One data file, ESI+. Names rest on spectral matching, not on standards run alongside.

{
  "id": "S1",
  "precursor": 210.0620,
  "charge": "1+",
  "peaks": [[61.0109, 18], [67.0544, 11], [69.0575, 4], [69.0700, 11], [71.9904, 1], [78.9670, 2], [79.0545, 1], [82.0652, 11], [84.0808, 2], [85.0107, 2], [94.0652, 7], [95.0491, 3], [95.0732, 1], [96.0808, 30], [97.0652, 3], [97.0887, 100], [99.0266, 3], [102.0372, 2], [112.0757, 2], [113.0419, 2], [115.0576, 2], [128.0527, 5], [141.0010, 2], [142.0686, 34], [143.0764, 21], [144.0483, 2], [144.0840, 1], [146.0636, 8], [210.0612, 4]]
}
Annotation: Formula only (level 4): ion C7H16NO2S2+; adduct uncertain. Observed at 7.5 min. Collision energy 30.
Peak formulas, by exact mass: 210.0612 C7H16NO2S2+ (precursor) | 146.0636 C6H12NOS+ (loss of CH4OS) | 142.0686 C7H12NS+ (loss of H4O2S) | 128.0527 C6H10NS+ (loss of CH6O2S) | 96.0808 C6H10N+ | 94.0652 C6H8N+ | 82.0652 C5H8N+ | 69.0700 C5H9+ | 67.0544 C5H7+ | 61.0109 C2H5S+

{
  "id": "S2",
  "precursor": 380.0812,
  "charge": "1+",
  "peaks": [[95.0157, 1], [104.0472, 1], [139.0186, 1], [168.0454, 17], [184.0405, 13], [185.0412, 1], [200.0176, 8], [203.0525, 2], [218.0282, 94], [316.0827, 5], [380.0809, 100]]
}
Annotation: Likely formula C12H23NO7S2 ([M+Na]+, ion C12H23NNaO7S2+). Class: Organooxygen compounds. Observed at 7.6 min. Collision energy 30.
Ranked candidates for C12H23NO7S2 [M+Na]+: CS(=O)CCCCC(=NO)SC1OC(CO)C(O)C(O)C1O (0.47) | none of these (0.53)
Peak formulas, by exact mass: 380.0809 C12H23NNaO7S2+ (precursor) | 316.0827 C11H19NNaO6S+ (loss of CH4OS) | 218.0282 C6H13NNaO2S2+ | 200.0176 C6H11NNaOS2+ | 184.0405 C6H11NNaO2S+

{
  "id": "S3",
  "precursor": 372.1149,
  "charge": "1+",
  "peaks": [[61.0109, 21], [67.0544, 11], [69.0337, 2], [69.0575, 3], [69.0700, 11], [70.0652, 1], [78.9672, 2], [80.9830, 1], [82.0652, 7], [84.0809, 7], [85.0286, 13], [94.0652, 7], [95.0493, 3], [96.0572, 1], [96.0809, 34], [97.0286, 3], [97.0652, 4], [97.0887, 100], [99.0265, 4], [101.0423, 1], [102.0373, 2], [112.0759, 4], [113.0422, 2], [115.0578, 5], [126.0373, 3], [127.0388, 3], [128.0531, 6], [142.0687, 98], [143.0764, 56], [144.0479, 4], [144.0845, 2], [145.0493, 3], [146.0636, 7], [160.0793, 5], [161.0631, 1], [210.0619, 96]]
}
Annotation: Likely formula C13H25NO7S2 ([M+H]+, ion C13H26NO7S2+). Class: Organooxygen compounds. Observed at 7.5 min. Collision energy 30.
Peak formulas, by exact mass: 210.0619 C7H16NO2S2+ | 160.0793 C7H14NOS+ | 146.0636 C6H12NOS+ | 144.0479 C6H10NOS+ | 142.0687 C7H12NS+ | 128.0531 C6H10NS+ | 115.0578 C6H11S+ | 97.0652 C6H9O+ | 96.0809 C6H10N+ | 94.0652 C6H8N+ | 85.0286 C4H5O2+ | 84.0809 C5H10N+ | 82.0652 C5H8N+ | 69.0700 C5H9+ | 67.0544 C5H7+ | 61.0109 C2H5S+

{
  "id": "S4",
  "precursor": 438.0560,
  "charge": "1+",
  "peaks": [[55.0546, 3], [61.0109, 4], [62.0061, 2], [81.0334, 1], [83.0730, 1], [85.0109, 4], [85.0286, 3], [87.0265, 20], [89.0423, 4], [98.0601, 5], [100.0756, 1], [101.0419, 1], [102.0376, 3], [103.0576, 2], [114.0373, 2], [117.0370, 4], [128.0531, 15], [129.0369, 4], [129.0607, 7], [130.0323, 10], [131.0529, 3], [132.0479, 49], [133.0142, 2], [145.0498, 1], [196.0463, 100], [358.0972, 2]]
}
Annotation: Putatively Glucoraphanin (C12H23NO10S3, [M+H]+): OS(=O)(=O)ON=C(CCCCS(C)=O)SC1OC(CO)C(O)C(O)C1O. Observed at 7.6 min. Collision energy 30.
Peak formulas, by exact mass: 145.0498 C6H9O4+ | 132.0479 C5H10NOS+ | 131.0529 C6H11OS+ | 130.0323 C5H8NOS+ | 129.0369 C6H9OS+ | 128.0531 C6H10NS+ | 117.0370 C5H9OS+ | 114.0373 C5H8NS+ | 103.0576 C5H11S+ | 102.0376 C4H8NS+ | 101.0419 C5H9S+ | 100.0756 C5H10NO+ | 98.0601 C5H8NO+ | 89.0423 C4H9S+ | 87.0265 C4H7S+ | 85.0286 C4H5O2+ | 85.0109 C4H5S+ | 81.0334 C5H5O+ | 62.0061 CH4NS+ | 61.0109 C2H5S+ | 55.0546 C4H7+

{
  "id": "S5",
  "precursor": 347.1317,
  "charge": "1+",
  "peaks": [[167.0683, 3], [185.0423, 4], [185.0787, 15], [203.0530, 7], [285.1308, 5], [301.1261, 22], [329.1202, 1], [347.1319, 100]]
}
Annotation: Likely formula C13H24O9 ([M+Na]+, ion C13H24NaO9+). Observed at 7.7 min. Collision energy 30.
Ranked candidates for C13H24O9 [M+Na]+: O=C(O)C(O)CCCCCOC1OC(CO)C(O)C(O)C1O (in silico) (0.11) | none of these (0.89)
Peak formulas, by exact mass: 347.1319 C13H24NaO9+ (precursor) | 329.1202 C13H22NaO8+ (loss of H2O) | 301.1261 C12H22NaO7+ (loss of CH2O2) | 285.1308 C12H22NaO6+ (loss of CH2O3) | 203.0530 C6H12NaO6+ | 185.0787 C7H14NaO4+ | 185.0423 C6H10NaO5+ | 167.0683 C7H12NaO3+

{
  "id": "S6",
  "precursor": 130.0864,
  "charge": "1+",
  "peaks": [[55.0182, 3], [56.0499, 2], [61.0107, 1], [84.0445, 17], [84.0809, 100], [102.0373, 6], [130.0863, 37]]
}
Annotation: Likely formula C6H11NO2 ([M+H]+, ion C6H12NO2+). Class: Carboxylic acids and derivatives. Observed at 7.6 min. Collision energy 30.
Ranked candidates for C6H11NO2 [M+H]+: Pipecolic acid, O=C(O)C1CCCCN1 (0.34) | none of these (0.66)
Peak formulas, by exact mass: 130.0863 C6H12NO2+ (precursor) | 84.0809 C5H10N+ (loss of CH2O2) | 84.0445 C4H6NO+ (loss of C2H6O)

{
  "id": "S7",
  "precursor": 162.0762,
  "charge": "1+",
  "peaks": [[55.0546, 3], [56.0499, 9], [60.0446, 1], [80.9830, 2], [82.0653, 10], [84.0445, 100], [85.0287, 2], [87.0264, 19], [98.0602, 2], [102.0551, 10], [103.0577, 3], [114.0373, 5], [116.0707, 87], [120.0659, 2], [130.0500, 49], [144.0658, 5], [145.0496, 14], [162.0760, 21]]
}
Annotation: Level 2: Glutamic acid gamma methyl ester | C6H11NO4 | [M+H]+ | COC(=O)CCC(N)C(=O)O. Observed at 7.4 min. Collision energy 30.
Peak formulas, by exact mass: 162.0760 C6H12NO4+ (precursor) | 145.0496 C6H9O4+ (loss of NH3) | 144.0658 C6H10NO3+ (loss of H2O) | 130.0500 C5H8NO3+ (loss of CH4O) | 116.0707 C5H10NO2+ (loss of CH2O2) | 102.0551 C4H8NO2+ from *CCC(N)C(=O)O | 98.0602 C5H8NO+ (loss of CH2O2 + H2O) | 85.0287 C4H5O2+ (loss of C2H7NO2) | 84.0445 C4H6NO+ (loss of C2H6O3) | 56.0499 C3H6N+

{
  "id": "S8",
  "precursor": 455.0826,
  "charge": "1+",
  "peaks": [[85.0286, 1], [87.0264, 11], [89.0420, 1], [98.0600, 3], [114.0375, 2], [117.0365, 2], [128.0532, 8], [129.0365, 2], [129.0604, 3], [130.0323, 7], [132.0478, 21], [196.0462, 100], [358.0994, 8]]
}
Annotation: Neutral formula C12H23NO10S3 ([M+NH4]+); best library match Glucoraphanin, SMILES CS(=O)CCCCC(=NOS(=O)(=O)O)SC1OC(CO)C(O)C(O)C1O. Observed at 7.6 min. Collision energy 30.
Peak formulas, by exact mass: 358.0994 C12H24NO7S2+ from *ON=C(CCCCS(C)=O)SC1OC(CO)C(O)C(O)C1O | 132.0478 C5H10NOS+ | 130.0323 C5H8NOS+ | 129.0365 C6H9OS+ | 128.0532 C6H10NS+ | 117.0365 C5H9OS+ | 114.0375 C5H8NS+ | 98.0600 C5H8NO+ | 89.0420 C4H9S+ | 87.0264 C4H7S+ | 85.0286 C4H5O2+

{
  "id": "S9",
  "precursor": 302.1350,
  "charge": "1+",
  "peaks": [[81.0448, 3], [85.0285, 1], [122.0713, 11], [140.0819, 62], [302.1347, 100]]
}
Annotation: Likely formula C12H19N3O6 ([M+H]+, ion C12H20N3O6+). Class: Organooxygen compounds. Observed at 7.5 min. Collision energy 30.
Ranked candidates for C12H19N3O6 [M+H]+: Cc1ncc(COC2OC(CO)C(O)C(O)C2O)c(N)n1 (in silico) (0.16) | none of these (0.84)
Peak formulas, by exact mass: 302.1347 C12H20N3O6+ (precursor) | 140.0819 C6H10N3O+ | 122.0713 C6H8N3+ | 81.0448 C4H5N2+

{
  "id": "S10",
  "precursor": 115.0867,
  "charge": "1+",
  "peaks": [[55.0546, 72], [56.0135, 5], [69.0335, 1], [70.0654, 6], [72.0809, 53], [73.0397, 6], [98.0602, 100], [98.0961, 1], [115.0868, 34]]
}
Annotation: The ion is C5H11N2O+. Observed at 7.5 min. Collision energy 30.
Peak formulas, by exact mass: 115.0868 C5H11N2O+ (precursor) | 98.0602 C5H8NO+ (loss of NH3) | 73.0397 C2H5N2O+ (loss of C3H6) | 72.0809 C4H10N+ (loss of HNCO) | 70.0654 C4H8N+ (loss of CH3NO) | 56.0135 C2H2NO+ (loss of C3H9N) | 55.0546 C4H7+ (loss of CH4N2O)

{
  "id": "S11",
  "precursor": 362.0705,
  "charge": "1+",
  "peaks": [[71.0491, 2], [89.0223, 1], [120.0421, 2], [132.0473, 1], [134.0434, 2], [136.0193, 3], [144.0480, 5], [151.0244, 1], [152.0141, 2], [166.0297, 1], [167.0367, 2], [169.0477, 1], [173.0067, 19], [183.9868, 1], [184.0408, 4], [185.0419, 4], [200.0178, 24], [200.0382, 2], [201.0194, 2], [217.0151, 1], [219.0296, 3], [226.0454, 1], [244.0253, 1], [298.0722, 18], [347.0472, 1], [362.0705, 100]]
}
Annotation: Likely formula C12H21NO6S2 ([M+Na]+, ion C12H21NNaO6S2+). Class: Organooxygen compounds. Observed at 7.6 min. Collision energy 30.
Ranked candidates for C12H21NO6S2 [M+Na]+: C[S+]([O-])C=CCCC(=N)SC1OC(CO)C(O)C(O)C1O (in silico) (0.16) | CSC=CCCC(=NO)SC1OC(CO)C(O)C(O)C1O (0.07) | none of these (0.77)
Peak formulas, by exact mass: 362.0705 C12H21NNaO6S2+ (precursor) | 298.0722 C11H17NNaO5S+ (loss of CH4OS) | 219.0296 C6H12NaO5S+ | 200.0382 C8H10NO3S+ | 200.0178 C6H11NNaOS2+ | 184.0408 C6H11NNaO2S+ | 144.0480 C6H10NOS+ | 136.0193 C5H7NNaS+ | 120.0421 C5H7NNaO+ | 71.0491 C4H7O+

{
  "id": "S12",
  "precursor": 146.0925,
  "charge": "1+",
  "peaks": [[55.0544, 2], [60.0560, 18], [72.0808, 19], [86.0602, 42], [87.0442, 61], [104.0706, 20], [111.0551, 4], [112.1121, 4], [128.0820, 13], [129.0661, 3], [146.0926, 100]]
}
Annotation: [M+H]+ of 4-guanidinobutanoic acid (C5H11N3O2); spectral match. NC(N)=NCCCC(=O)O. Observed at 7.5 min. Collision energy 30.
Peak formulas, by exact mass: 146.0926 C5H12N3O2+ (precursor) | 129.0661 C5H9N2O2+ (loss of NH3) | 128.0820 C5H10N3O+ (loss of H2O) | 111.0551 C5H7N2O+ (loss of H2O + NH3) | 104.0706 C4H10NO2+ (loss of CH2N2) | 87.0442 C4H7O2+ from *CCCC(=O)O | 86.0602 C4H8NO+ (loss of CH4N2O) | 72.0808 C4H10N+ (loss of CH2N2O2)

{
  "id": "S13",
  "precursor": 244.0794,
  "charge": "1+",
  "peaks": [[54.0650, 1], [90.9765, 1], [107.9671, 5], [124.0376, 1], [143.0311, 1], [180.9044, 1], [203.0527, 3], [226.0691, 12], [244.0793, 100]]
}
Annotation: Likely formula C8H15NO6 ([M+Na]+, ion C8H15NNaO6+). Class: Organooxygen compounds. Observed at 7.4 min. Collision energy 30.
Ranked candidates for C8H15NO6 [M+Na]+: N-Acetyl-D-Mannosamine, CC(=O)NC(C=O)C(O)C(O)C(O)CO (0.11) | N#CCC(O)C(O)C(O)C(O)C(O)CO (in silico) (0.04) | none of these (0.85)
Peak formulas, by exact mass: 244.0793 C8H15NNaO6+ (precursor) | 226.0691 C8H13NNaO5+ (loss of H2O) | 203.0527 C6H12NaO6+ (loss of C2H3N) | 143.0311 C4H8NaO4+ | 124.0376 C4H7NNaO2+

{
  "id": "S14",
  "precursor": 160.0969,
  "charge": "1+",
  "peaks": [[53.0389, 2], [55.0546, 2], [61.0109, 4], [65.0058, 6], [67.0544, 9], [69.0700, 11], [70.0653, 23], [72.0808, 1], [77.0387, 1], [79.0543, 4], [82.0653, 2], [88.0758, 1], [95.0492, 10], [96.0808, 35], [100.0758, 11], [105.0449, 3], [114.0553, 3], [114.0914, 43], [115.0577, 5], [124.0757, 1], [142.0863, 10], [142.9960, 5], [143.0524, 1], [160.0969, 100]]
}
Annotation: Likely formula C7H13NO3 ([M+H]+, ion C7H14NO3+). Class: Carboxylic acids and derivatives. Observed at 7.7 min. Collision energy 30.
Peak formulas, by exact mass: 160.0969 C7H14NO3+ (precursor) | 142.0863 C7H12NO2+ (loss of H2O) | 114.0914 C6H12NO+ (loss of CH2O2) | 114.0553 C5H8NO2+ (loss of C2H6O) | 100.0758 C5H10NO+ (loss of C2H4O2) | 96.0808 C6H10N+ (loss of CH2O2 + H2O) | 95.0492 C6H7O+ (loss of CH7NO2) | 82.0653 C5H8N+ (loss of C2H6O3) | 79.0543 C6H7+ (loss of CH7NO3) | 70.0653 C4H8N+ (loss of C3H6O3) | 69.0700 C5H9+ (loss of C2H5NO3) | 67.0544 C5H7+ (loss of C2H7NO3) | 55.0546 C4H7+ | 53.0389 C4H5+

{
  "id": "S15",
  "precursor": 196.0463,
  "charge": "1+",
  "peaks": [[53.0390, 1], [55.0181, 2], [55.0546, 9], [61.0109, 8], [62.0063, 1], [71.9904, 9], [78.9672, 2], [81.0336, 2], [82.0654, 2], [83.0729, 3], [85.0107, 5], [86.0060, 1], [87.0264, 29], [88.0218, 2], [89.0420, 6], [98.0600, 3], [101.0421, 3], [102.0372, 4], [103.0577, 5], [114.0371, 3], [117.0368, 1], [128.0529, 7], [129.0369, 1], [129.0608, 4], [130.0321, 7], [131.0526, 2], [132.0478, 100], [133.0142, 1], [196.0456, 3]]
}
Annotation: The ion is C6H14NO2S2+. Observed at 7.6 min. Collision energy 30.
Peak formulas, by exact mass: 196.0456 C6H14NO2S2+ (precursor) | 132.0478 C5H10NOS+ (loss of CH4OS) | 130.0321 C5H8NOS+ (loss of CH6OS) | 128.0529 C6H10NS+ (loss of H4O2S) | 103.0577 C5H11S+ (loss of CH3NO2S) | 102.0372 C4H8NS+ (loss of C2H6O2S) | 89.0420 C4H9S+ | 87.0264 C4H7S+ | 85.0107 C4H5S+ | 71.9904 C2H2NS+ | 61.0109 C2H5S+ | 55.0546 C4H7+

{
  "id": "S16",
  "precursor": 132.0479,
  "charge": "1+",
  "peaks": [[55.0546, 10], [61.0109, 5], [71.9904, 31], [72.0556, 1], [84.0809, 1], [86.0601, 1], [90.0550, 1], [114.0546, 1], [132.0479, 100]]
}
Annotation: The ion is C5H10NOS+. Class: Isothiocyanates. Possibly formed in the source. Observed at 7.6 min. Collision energy 30.
Peak formulas, by exact mass: 132.0479 C5H10NOS+ (precursor) | 71.9904 C2H2NS+ (loss of C3H8O) | 61.0109 C2H5S+ (loss of C3H5NO) | 55.0546 C4H7+ (loss of CH3NOS)

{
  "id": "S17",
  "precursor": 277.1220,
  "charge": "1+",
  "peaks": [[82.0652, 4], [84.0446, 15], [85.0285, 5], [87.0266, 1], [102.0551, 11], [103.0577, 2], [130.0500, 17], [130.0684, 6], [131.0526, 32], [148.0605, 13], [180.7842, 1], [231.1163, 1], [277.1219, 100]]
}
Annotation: Likely formula C11H20N2O4S ([M+H]+, ion C11H21N2O4S+). Class: Carboxylic acids and derivatives. Observed at 7.5 min. Collision energy 30.
Peak formulas, by exact mass: 277.1219 C11H21N2O4S+ (precursor) | 148.0605 C5H10NO4+ | 131.0526 C6H11OS+ | 130.0684 C6H12NS+ | 130.0500 C5H8NO3+ | 102.0551 C4H8NO2+ | 87.0266 C4H7S+ | 85.0285 C4H5O2+ | 84.0446 C4H6NO+ | 82.0652 C5H8N+

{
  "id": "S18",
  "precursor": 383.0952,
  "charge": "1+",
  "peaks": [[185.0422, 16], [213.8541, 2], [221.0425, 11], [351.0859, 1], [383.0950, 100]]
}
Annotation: The ion is C15H20NaO10+. Observed at 7.6 min. Collision energy 30.
Peak formulas, by exact mass: 383.0950 C15H20NaO10+ (precursor) | 221.0425 C9H10NaO5+ | 185.0422 C6H10NaO5+

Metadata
Source: Arabidopsis thaliana
MS platform: Thermo Q Exactive HF hybrid Orbitrap
Sample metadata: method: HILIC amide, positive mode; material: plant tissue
Project: Arabidopsis Nit1 knockout metabolomics
Accession: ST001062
